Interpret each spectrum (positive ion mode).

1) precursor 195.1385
81.071/100% C6H9+|163.039/95%|67.055/70% C5H7+|93.071/69% C7H9+|95.086/47% C7H11+|79.055/46% C6H7+|195.138/41% precursor|107.086/34% C8H11+ (C4H8O2 lost)|135.117/29% C10H15+ (C2H4O2 lost)|149.133/29% C11H17+ (CH2O2 lost)|159.117/28% C12H15+ (2 H2O lost)|83.050/25% C5H7O+|91.055/23% C7H7+|131.086/22% C10H11+ (C2H8O2 lost)|69.071/21% C5H9+|97.066/20% C6H9O+ (C6H10O lost)|133.101/20% C10H13+ (C2H6O2 lost)|177.128/20% C12H17O+ (H2O lost)|117.070/20% C9H9+ (C3H10O2 lost)|121.102/16% C9H13+ (C3H6O2 lost)|83.086/15% C6H11+|81.034/11% C5H5O+|105.071/11% C8H9+ (C4H10O2 lost)|111.081/10% C7H11O+ (C5H8O lost)|95.050/9% C6H7O+|166.996/9%|55.055/9% C4H7+|57.035/9% C3H5O+|71.050/9% C4H7O+|121.065/8% C8H9O+ (C4H10O lost)|185.006/8%|135.081/6% C9H11O+ (C3H8O lost)|85.066/5% C5H9O+|119.086/5% C9H11+ (C3H8O2 lost)|109.065/4% C7H9O+ (C5H10O lost)|99.081/4% C6H11O+ (C6H8O lost)
Result: Composition C12H19O2+; not identified further. RT 204 s.

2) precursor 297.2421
279.232/100% C18H31O2+ (H2O lost)|71.086/65% C5H11+|99.081/62% C6H11O+|81.071/61% C6H9+|95.086/54% C7H11+|67.055/41% C5H7+|113.097/37% C7H13O+|279.196/36%|85.102/31% C6H13+|147.117/23% C11H15+|69.071/21% C5H9+|107.086/21% C8H11+|93.070/20% C7H9+|251.200/19% C16H27O2+ (C2H6O lost)|297.242/18% precursor|261.221/17% C18H29O+ (2 H2O lost)|79.055/17% C6H7+|123.117/17% C9H15+|109.101/16% C8H13+|133.101/14% C10H13+|135.117/14% C10H15+|181.159/14% C12H21O+|149.132/14% C11H17+|163.148/13% C12H19+|121.101/13% C9H13+|165.127/12% C11H17O+|91.055/12% C7H7+|57.071/11% C4H9+|243.210/11% C18H27+ (3 H2O lost)|97.102/10% C7H13+|83.086/7% C6H11+|161.133/6% C12H17+|233.190/6% C16H25O+ (C2H8O2 lost)|55.055/5% C4H7+|125.060/5% C7H9O2+|137.132/5% C10H17+
Result: Composition C18H33O3+; not identified further. RT 230 s.

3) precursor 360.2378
81.070/100% C6H9+|79.055/81% C6H7+|91.055/79% C7H7+|67.055/76% C5H7+|93.070/67% C7H9+|95.086/47% C7H11+|69.071/44% C5H9+|105.070/40% C8H9+|119.086/39% C9H11+|81.034/38% C5H5O+|121.101/36% C9H13+|83.050/36% C5H7O+|107.086/29% C8H11+|57.034/25% C3H5O+|97.065/24% C6H9O+|131.086/24% C10H11+|147.117/22% C11H15+|95.050/22% C6H7O+|69.034/21% C4H5O+|80.063/21%|292.202/20%|133.101/20% C10H13+|108.057/19%|55.055/19% C4H7+|109.065/18% C7H9O+|117.070/17% C9H9+|71.050/16% C4H7O+|274.193/15%|121.065/14% C8H9O+|145.101/14% C11H13+|275.200/14%|149.096/12% C10H13O+|85.065/12% C5H9O+|83.086/11% C6H11+|107.049/11% C7H7O+|111.081/10% C7H11O+
Result: Likely formula C18H30O6 ([M+NH4]+, ion C18H34NO6+). RT 208 s.

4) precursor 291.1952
291.195/100% precursor|273.185/77% C18H25O2+ (H2O lost)|81.071/43% C6H9+|93.070/38% C7H9+|105.070/34% C8H9+|109.101/32% C8H13+|119.086/30% C9H11+|79.055/30% C6H7+|69.071/29% C5H9+|131.086/29% C10H11+|107.086/27% C8H11+|149.096/27% C10H13O+|67.055/27% C5H7+|91.055/26% C7H7+|145.101/26% C11H13+|135.081/24% C9H11O+|107.049/23% C7H7O+|95.050/22% C6H7O+|95.086/22% C7H11+|121.065/21% C8H9O+|161.096/21% C11H13O+|147.080/21% C10H11O+|121.101/20% C9H13+|133.101/20% C10H13+|157.101/20% C12H13+|109.065/20% C7H9O+|81.034/19% C5H5O+|55.055/18% C4H7+|117.070/18% C9H9+|147.117/18% C11H15+|159.117/15% C12H15+|255.174/15% C18H23O+ (2 H2O lost)|175.112/14% C12H15O+|97.065/14% C6H9O+|163.112/13% C11H15O+|83.086/11% C6H11+
Result: Composition C18H27O3+; not identified further. RT 208 s.

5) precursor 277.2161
277.215/100% precursor|93.070/83% C7H9+|79.055/41% C6H7+|107.086/36% C8H11+|81.071/31% C6H9+|105.070/29% C8H9+|95.086/27% C7H11+|69.071/25% C5H9+|121.101/25% C9H13+|135.117/25% C10H15+|91.055/22% C7H7+|119.086/22% C9H11+|67.055/21% C5H7+|133.101/18% C10H13+|147.117/16% C11H15+|149.133/16% C11H17+|55.055/13% C4H7+|163.148/12% C12H19+|145.101/11% C11H13+|207.138/10% C13H19O2+ (C5H10 lost)|109.102/10% C8H13+|175.148/9% C13H19+|163.112/9% C11H15O+|259.205/9% C18H27O+ (H2O lost)|83.086/9% C6H11+|221.154/8% C14H21O2+ (C4H8 lost)|161.133/8% C12H17+|71.086/8% C5H11+|171.116/8%|157.101/6%|131.086/6% C10H11+|117.070/4% C9H9+|159.117/4% C12H15+|193.122/4% C12H17O2+ (C6H12 lost)|189.127/4% C13H17O+ (C5H12O lost)|99.081/4% C6H11O+
Result: Composition C18H29O2+; not identified further. RT 217 s.

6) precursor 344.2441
97.065/100% C6H9O+|81.071/40% C6H9+|67.055/32% C5H7+|79.055/26% C6H7+|93.071/26% C7H9+|195.139/23% C12H19O2+|95.086/21% C7H11+|69.071/18% C5H9+|91.055/17% C7H7+|105.070/15% C8H9+|69.034/14% C4H5O+|109.065/14% C7H9O+|147.117/14% C11H15+|107.086/13% C8H11+|135.117/12% C10H15+|119.086/11% C9H11+|131.086/11% C10H11+|81.034/10% C5H5O+|121.101/10% C9H13+|275.201/10%|149.133/9% C11H17+|83.086/9% C6H11+|133.101/6% C10H13+|159.117/6% C12H15+|117.070/6% C9H9+|95.050/6% C6H7O+|123.118/6% C9H15+|83.050/6% C5H7O+|59.050/6% C3H7O+|57.035/5% C3H5O+|213.150/5% C12H21O3+|85.065/4%|85.029/4%|135.080/4%|341.666/3%|177.128/3%
Result: Likely formula C18H30O5 ([M+NH4]+, ion C18H34NO5+). RT 226 s.

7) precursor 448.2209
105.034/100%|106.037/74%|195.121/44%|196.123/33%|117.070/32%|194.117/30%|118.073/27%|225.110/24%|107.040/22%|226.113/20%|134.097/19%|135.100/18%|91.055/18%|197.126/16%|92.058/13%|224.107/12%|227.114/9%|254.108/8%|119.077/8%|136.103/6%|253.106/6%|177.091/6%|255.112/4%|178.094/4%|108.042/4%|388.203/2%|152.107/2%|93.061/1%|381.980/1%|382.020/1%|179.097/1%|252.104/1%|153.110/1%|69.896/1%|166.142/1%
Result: No confident match or formula. RT 221 s.

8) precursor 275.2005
275.200/100% precursor|105.070/43% C8H9+|119.086/36% C9H11+|133.101/33% C10H13+|91.055/29% C7H7+|147.117/26% C11H15+|81.070/20% C6H9+|95.086/16% C7H11+|131.085/15% C10H11+|67.055/15% C5H7+|145.101/15% C11H13+|93.070/14% C7H9+|173.133/13% C13H17+|159.117/12% C12H15+|79.055/12% C6H7+|69.071/11% C5H9+|107.086/11% C8H11+|161.133/11% C12H17+|257.189/9% C18H25O+ (H2O lost)|157.101/7% C12H13+|117.070/7% C9H9+|121.101/7% C9H13+|55.055/7% C4H7+|109.101/6% C8H13+|135.080/5% C9H11O+|183.117/5%|239.180/5% C18H23+ (2 H2O lost)|175.148/5% C13H19+|83.086/3% C6H11+|171.116/3% C13H15+|169.101/3%|71.050/3% C4H7O+|143.085/3% C11H11+|95.049/3% C6H7O+|149.096/3% C10H13O+|197.133/2% C15H17+ (C3H10O2 lost)
Result: Composition C18H27O2+; not identified further. RT 209 s.

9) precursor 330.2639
277.216/100% C18H29O2+ (2 H2O + NH3 lost)|95.086/67% C7H11+|93.070/44% C7H9+|81.071/42% C6H9+|67.055/34% C5H7+|107.086/32% C8H11+|121.101/30% C9H13+|135.117/28% C10H15+|295.227/27% C18H31O3+ (H2O + NH3 lost)|109.102/25% C8H13+|69.071/24% C5H9+|79.055/19% C6H7+|149.132/19% C11H17+|113.097/17% C7H13O+|133.101/16% C10H13+|83.086/16% C6H11+|259.204/16% C18H27O+ (H9NO3 lost)|147.117/14% C11H15+|119.086/14% C9H11+|97.102/12% C7H13+|105.070/11% C8H9+|139.112/11% C9H15O+|161.133/10% C12H17+|91.055/10% C7H7+|55.055/9% C4H7+|123.117/8% C9H15+|111.081/8% C7H11O+|125.096/7% C8H13O+|241.195/7% C18H25+ (H11NO4 lost)|203.127/6% C10H19O4+|171.117/6% C13H15+|145.101/6% C11H13+|97.065/6% C6H9O+|98.985/6%|165.127/5% C11H17O+|159.117/5% C12H15+
Result: Likely formula C18H32O4 ([M+NH4]+, ion C18H36NO4+). RT 215 s.

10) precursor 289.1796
289.180/100% precursor|159.081/31% C11H11O+|271.170/25% C18H23O2+ (H2O lost)|57.034/13% C3H5O+|233.154/13% C15H21O2+ (C3H4O lost)|135.081/11% C9H11O+|119.086/11% C9H11+|79.055/8% C6H7+|67.055/6% C5H7+|81.071/6% C6H9+|253.160/5% C18H21O+ (2 H2O lost)|107.086/5% C8H11+|97.102/5% C7H13+|107.050/5% C7H7O+|147.081/5% C10H11O+|55.055/5% C4H7+|215.143/5% C15H19O+ (C3H6O2 lost)|105.071/5% C8H9+|131.086/5% C10H11+|91.055/5% C7H7+|109.102/4% C8H13+|173.096/4% C12H13O+|83.086/4% C6H11+|121.065/4% C8H9O+|93.070/4% C7H9+|109.065/4% C7H9O+|90.977/4%|145.065/3% C10H9O+|161.096/3% C11H13O+|145.102/3% C11H13+|229.075/3%|143.086/3% C11H11+|177.091/3% C11H13O2+|116.071/3%|243.175/3% C17H23O+ (CH2O2 lost)|95.086/3% C7H11+
Result: Composition C18H25O3+; not identified further. RT 203 s.

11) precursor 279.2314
279.232/100% precursor|81.071/67% C6H9+|95.086/58% C7H11+|67.055/45% C5H7+|113.096/27% C7H13O+|109.102/23% C8H13+|99.081/23% C6H11O+|71.086/21% C5H11+|85.102/21% C6H13+|123.117/18% C9H15+|133.101/16% C10H13+|69.071/15% C5H9+|107.085/14% C8H11+|251.201/13% C16H27O2+ (C2H4 lost)|83.086/12% C6H11+|137.132/12% C10H17+|147.117/11% C11H15+|93.070/11% C7H9+|149.132/10% C11H17+|121.101/10% C9H13+|165.127/9% C11H17O+|233.190/9% C16H25O+ (C2H6O lost)|173.132/9%|119.086/9% C9H11+|91.055/8% C7H7+|79.054/8% C6H7+|105.070/8% C8H9+|135.117/8% C10H15+|261.221/7% C18H29O+ (H2O lost)|195.137/7% C12H19O2+ (C6H12 lost)|151.148/7% C11H19+|111.044/7% C6H7O2+|163.111/4% C11H15O+|163.148/4% C12H19+|181.122/4% C11H17O2+ (C7H14 lost)|57.071/4% C4H9+
Result: Composition C18H31O2+; not identified further. Likely class: Fatty Acyls. RT 230 s.

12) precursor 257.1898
121.101/100% C9H13+|257.190/87% precursor|135.080/51% C9H11O+|199.148/39% C15H19+ (C3H6O lost)|93.070/27% C7H9+|107.086/23% C8H11+|119.086/23% C9H11+|173.132/21% C13H17+ (C5H8O lost)|157.101/18% C12H13+|105.070/16% C8H9+|145.101/16% C11H13+|109.102/15% C8H13+|239.179/14% C18H23+ (H2O lost)|213.164/13% C16H21+ (C2H4O lost)|95.086/13% C7H11+|133.101/12% C10H13+|143.085/12% C11H11+|159.117/11% C12H15+ (C6H10O lost)|137.096/11% C9H13O+|183.117/10% C14H15+ (C4H10O lost)|131.086/9% C10H11+|109.065/9% C7H9O+|171.117/8% C13H15+ (C5H10O lost)|169.101/7% C13H13+ (C5H12O lost)|201.126/7% C14H17O+ (C4H8 lost)|91.055/7% C7H7+|215.179/7% C16H23+ (C2H2O lost)|111.081/7% C7H11O+|163.112/6% C11H15O+ (C7H10 lost)|67.055/6% C5H7+|197.133/6% C15H17+ (C3H8O lost)|71.050/6% C4H7O+|79.055/5% C6H7+|95.049/5% C6H7O+|135.117/5% C10H15+|81.070/5% C6H9+
Result: Composition C18H25O+; not identified further. RT 206 s.

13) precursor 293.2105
275.200/100% C18H27O2+ (H2O lost)|293.210/42% precursor|107.086/33% C8H11+|149.096/32% C10H13O+|95.050/32% C6H7O+|79.055/30% C6H7+|107.049/28% C7H7O+|93.070/24% C7H9+|67.055/24% C5H7+|81.070/22% C6H9+|91.055/21% C7H7+|105.070/20% C8H9+|119.086/18% C9H11+|137.096/17% C9H13O+|55.055/15% C4H7+|133.101/15% C10H13+|147.117/14% C11H15+|163.112/14% C11H15O+|95.086/14% C7H11+|121.101/14% C9H13+|109.102/13% C8H13+|83.086/11% C6H11+|257.190/11% C18H25O+ (2 H2O lost)|223.132/10% C13H19O3+ (C5H10 lost)|125.096/10% C8H13O+|131.086/10% C10H11+|97.102/9% C7H13+|145.101/9% C11H13+|117.070/9% C9H9+|159.117/9% C12H15+|85.065/9% C5H9O+|173.132/8% C13H17+|69.070/8% C5H9+|177.128/8% C12H17O+|191.143/7% C13H19O+|135.081/7% C9H11O+
Result: Composition C18H29O3+; not identified further. Likely class: Fatty Acyls. RT 208 s.

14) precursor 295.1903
137.060/100% C8H9O2+|277.180/60% C17H25O3+ (H2O lost)|111.044/12% C6H7O2+|81.071/11% C6H9+|249.185/10% C16H25O2+ (CH2O2 lost)|231.174/8% C16H23O+ (CH2O2 + H2O lost)|203.180/6% C15H23+ (C2H4O4 lost)|109.065/6% C7H9O+|295.190/5% precursor|175.112/4% C12H15O+|147.117/4% C11H15+|161.096/4% C11H13O+|135.117/4% C10H15+|95.086/4%|121.101/4%|67.055/3%|133.101/3%|69.071/3%|149.096/3%|163.112/3%|109.101/3%|79.055/3%|83.086/3%|213.163/3%|151.112/3%|107.086/2%|119.086/2%|151.076/2%|125.060/2%|165.091/2%|135.080/2%|179.107/2%|55.019/2%|93.070/2%|137.132/2%|105.070/2%
Result: Likely formula C17H26O4 ([M+H]+, ion C17H27O4+). RT 198 s.

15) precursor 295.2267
277.216/100% C18H29O2+ (H2O lost)|67.055/59% C5H7+|99.081/51% C6H11O+|151.112/50% C10H15O+|71.086/50% C5H11+|81.071/31% C6H9+|93.070/30% C7H9+|109.101/27% C8H13+|163.112/26% C11H15O+|107.086/26% C8H11+|95.086/24% C7H11+|135.117/23% C10H15+|97.102/23% C7H13+|259.205/21% C18H27O+ (2 H2O lost)|83.086/20% C6H11+|79.055/19% C6H7+|55.055/18% C4H7+|121.101/17% C9H13+|125.096/16% C8H13O+|189.112/16%|91.055/14% C7H7+|161.133/14% C12H17+|145.101/11% C11H13+|105.070/10% C8H9+|133.101/10% C10H13+|147.117/10% C11H15+|69.070/9% C5H9+|119.086/9% C9H11+|137.059/7% C8H9O2+|135.080/4% C9H11O+|149.132/4% C11H17+|241.195/4% C18H25+ (3 H2O lost)|277.246/4%|277.183/4%|123.117/4%|97.065/4%
Result: Composition C18H31O3+; not identified further. RT 210 s.

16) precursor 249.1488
231.138/100% C15H19O2+ (H2O lost)|249.149/85% precursor|179.070/47% C10H11O3+ (C5H10 lost)|121.102/21% C9H13+|175.075/12% C11H11O2+ (C4H10O lost)|113.024/10% C5H5O3+|95.086/8% C7H11+|213.128/7% C15H17O+ (2 H2O lost)|69.071/7% C5H9+|137.133/7% C10H17+|123.080/6% C8H11O+|151.076/6% C9H11O2+ (C6H10O lost)|81.071/6% C6H9+|193.086/6% C11H13O3+ (C4H8 lost)|189.127/5% C13H17O+ (C2H4O2 lost)|137.060/5% C8H9O2+|203.143/5% C14H19O+ (CH2O2 lost)|161.060/5% C10H9O2+ (C5H12O lost)|185.133/4%|189.091/4%|109.065/4%|145.101/4%|195.117/3%|93.070/3%|55.055/3%|105.070/3%|161.133/3%|111.044/3%|85.029/3%|162.067/3%|83.086/3%|147.080/2%|119.086/2%|163.076/2%|107.085/2%|133.101/2%
Result: Likely formula C15H20O3 ([M+H]+, ion C15H21O3+). RT 226 s.

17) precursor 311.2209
293.211/100% C18H29O3+ (H2O lost)|275.200/47% C18H27O2+ (2 H2O lost)|81.070/33% C6H9+|95.086/29% C7H11+|95.050/28% C6H7O+|223.132/23% C13H19O3+ (C5H12O lost)|67.055/22% C5H7+|109.065/20% C7H9O+|93.070/20% C7H9+|111.044/19% C6H7O2+|107.086/17% C8H11+|119.086/17% C9H11+|133.101/15% C10H13+|105.070/15% C8H9+|163.111/14% C11H15O+|109.101/14% C8H13+|155.106/14% C9H15O2+|83.086/12% C6H11+|149.096/12% C10H13O+|69.071/12% C5H9+|79.055/12% C6H7+|121.101/11% C9H13+|107.049/11% C7H7O+|111.081/10% C7H11O+|91.055/10% C7H7+|55.055/10% C4H7+|97.065/10% C6H9O+|159.117/10% C12H15+|123.081/10% C8H11O+|71.086/9% C5H11+|137.096/9% C9H13O+|177.128/8% C12H17O+|221.154/8% C14H21O2+ (C4H10O2 lost)|131.085/7% C10H11+|81.034/7% C5H5O+|311.220/7% precursor
Result: Composition C18H31O4+; not identified further. RT 216 s.

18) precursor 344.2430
91.055/100% C7H7+|93.071/87% C7H9+|79.055/82% C6H7+|67.055/81% C5H7+|121.101/59% C9H13+|81.071/59% C6H9+|105.070/56% C8H9+|95.086/53% C7H11+|119.086/53% C9H11+|57.034/52% C3H5O+|109.102/49% C8H13+|167.107/48% C10H15O2+|275.200/47%|131.086/44% C10H11+|107.086/37% C8H11+|139.112/29% C9H15O+|117.070/27% C9H9+|185.117/27% C10H17O3+|83.050/27% C5H7O+|69.071/24% C5H9+|133.101/23% C10H13+|81.034/20% C5H5O+|83.086/20% C6H11+|55.055/20% C4H7+|95.050/19% C6H7O+|129.070/19% C10H9+|145.101/18% C11H13+|97.065/17% C6H9O+|107.049/11% C7H7O+|147.117/11% C11H15+|109.065/11% C7H9O+|159.117/10% C12H15+|97.102/9% C7H13+|137.096/9% C9H13O+|149.097/9% C10H13O+|161.097/9% C11H13O+
Result: Likely formula C18H30O5 ([M+NH4]+, ion C18H34NO5+). RT 191 s.

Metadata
Organism: Amorphophallus paeoniifolius
Instrument: Q Exactive
Method: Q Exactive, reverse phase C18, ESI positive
Extract: ethyl acetate (100%)
Material: leaves
Title: sdiv ecometabolomics toydataset
Repository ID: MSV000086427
